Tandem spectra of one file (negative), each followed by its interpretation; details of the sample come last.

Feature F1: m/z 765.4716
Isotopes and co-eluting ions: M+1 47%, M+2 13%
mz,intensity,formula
152.9950,3,C3H6O5P-
153.0037,2,C3H5O7-
256.2362,3,
277.2196,100,
278.2173,22,
279.2231,4,
487.2579,2,
505.2566,5,C24H42O9P-
692.4129,2,
765.4730,53,C42H70O10P- (precursor)
Result: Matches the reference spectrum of PG 36:6: C42H71O10P, ion [M-H]-. Sum composition; the individual chains are not resolved. Observed at 3.4 min. CE 20.

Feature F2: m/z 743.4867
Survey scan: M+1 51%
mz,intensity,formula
152.9944,9,
171.0055,3,
255.2328,86,C16H31O2-
256.2369,14,
277.2165,100,C18H29O2-
278.2193,19,
279.2239,3,
413.2105,3,
483.2689,4,
743.4885,84,C40H72O10P- (precursor)
Result: Head-group and chain ions give phosphatidylglycerol (or its isomer BMP): PG 16:0_18:3, C40H73O10P, [M-H]-. Chain lengths come from the fragments; sn-positions and double-bond positions are open. Observed at 3.7 min. CE 20.

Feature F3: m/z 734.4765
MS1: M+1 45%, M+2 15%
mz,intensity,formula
140.0104,2,
271.2307,3,
277.2184,100,C18H29O2-
277.3321,1,
278.2206,24,
279.2147,1,
474.2515,1,
474.2746,4,
564.5707,1,
734.4777,21,C41H69NO8P- (precursor)
Result: Lipid: PE 18:3_18:3 (C41H70NO8P, [M-H]-). Double-bond positions are not determined. Observed at 3.7 min. CE 20.

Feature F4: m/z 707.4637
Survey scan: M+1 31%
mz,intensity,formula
167.0109,5,C4H8O5P-
241.2051,4,
277.2166,100,C18H29O2-
277.3043,2,
278.2207,17,
279.2334,93,C18H31O2-
279.3334,2,
280.2359,17,
447.2549,4,
707.4664,24,C40H68O8P- (precursor)
Result: Ion C40H68O8P-, likely [M-H]- of C40H69O8P; structure open. Confidence 1.00. Observed at 3.7 min. CE 20.
Structure candidates for C40H69O8P [M-H]-, most likely first: 0.16 CCCCCC=CCC=CCC=CCCCCC(=O)OCC(COP(=O)(O)OC)OC(=O)CCCCCCCC=CCC=CCCCCC (in silico); 0.84 other

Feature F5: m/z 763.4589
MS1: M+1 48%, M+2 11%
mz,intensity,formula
152.9961,17,C3H6O5P-
231.2096,24,
275.2010,27,C18H27O2-
277.2176,97,C18H29O2-
278.2216,17,
505.2540,100,C24H42O9P-
506.2582,27,
506.2866,13,
507.2528,6,C27H40O7P-
763.4547,74,C42H68O10P- (precursor)
Result: Lipid: PG 18:3_18:4 (C42H69O10P, [M-H]-). Double-bond positions are not determined. Observed at 3.3 min. CE 20.

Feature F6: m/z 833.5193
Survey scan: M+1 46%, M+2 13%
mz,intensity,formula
152.9945,5,
223.0032,4,
241.0125,15,C6H10O8P-
255.2331,21,C16H31O2-
256.2355,3,
279.2325,21,C18H31O2-
280.2368,3,
391.2253,9,
553.2828,6,
833.5185,100,C43H78O13P- (precursor)
Result: [M-H]- of PI 16:0_18:2, C43H79O13P (rule-based lipid annotation). Double-bond positions are not determined. Observed at 3.8 min. CE 20.

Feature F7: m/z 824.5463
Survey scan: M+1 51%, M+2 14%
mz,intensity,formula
277.2183,79,C18H29O2-
277.2597,2,
278.2231,15,
279.2343,65,
280.2376,10,
504.3135,3,
764.5276,100,
765.5328,49,
766.5448,10,
824.5499,10,C45H79NO10P- (precursor)
Result: PC 18:2_18:3, C44H78NO8P, [M+HCOO]-; phosphatidylcholine by its class-specific fragments. Observed at 3.8 min. CE 20.

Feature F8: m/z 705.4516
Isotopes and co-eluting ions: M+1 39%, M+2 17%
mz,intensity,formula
167.0153,3,
277.2177,100,C18H29O2-
277.3474,1,
278.2177,17,
279.2233,2,
432.9344,1,
445.2361,3,C22H38O7P-
446.2508,2,
705.4553,17,C40H66O8P- (precursor)
Result: *OCC(COP(=O)(O)OC)O* with * = 2 chains, 36:6 in total, C40H67O8P, [M-H]- (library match). Sum composition; the individual chains are not resolved. Observed at 3.5 min. CE 20.

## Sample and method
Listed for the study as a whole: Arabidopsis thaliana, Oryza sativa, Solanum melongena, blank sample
Instrument: Waters XEVO-G2QTOF
Dataset: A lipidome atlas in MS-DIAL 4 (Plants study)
